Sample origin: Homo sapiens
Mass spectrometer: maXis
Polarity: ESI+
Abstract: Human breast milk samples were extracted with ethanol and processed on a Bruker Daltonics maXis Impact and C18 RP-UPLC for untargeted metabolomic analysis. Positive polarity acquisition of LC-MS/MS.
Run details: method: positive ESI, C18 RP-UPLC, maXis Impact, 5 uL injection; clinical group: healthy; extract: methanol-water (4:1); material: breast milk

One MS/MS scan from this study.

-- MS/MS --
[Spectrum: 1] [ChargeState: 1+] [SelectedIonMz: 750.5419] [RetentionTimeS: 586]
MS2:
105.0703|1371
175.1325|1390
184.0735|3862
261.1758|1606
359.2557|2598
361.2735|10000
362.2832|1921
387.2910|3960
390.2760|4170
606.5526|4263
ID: Composition C43H77NO7P+; not identified further. Class: Glycerophospholipids. (p = 0.98).
Annotated peaks: 390.2760 C20H41NO4P+ | 387.2910 C25H39O3+ | 361.2735 C23H37O3+ | 184.0735 C5H15NO4P+ | 175.1325 C9H19O3+ | 105.0703 C8H9+
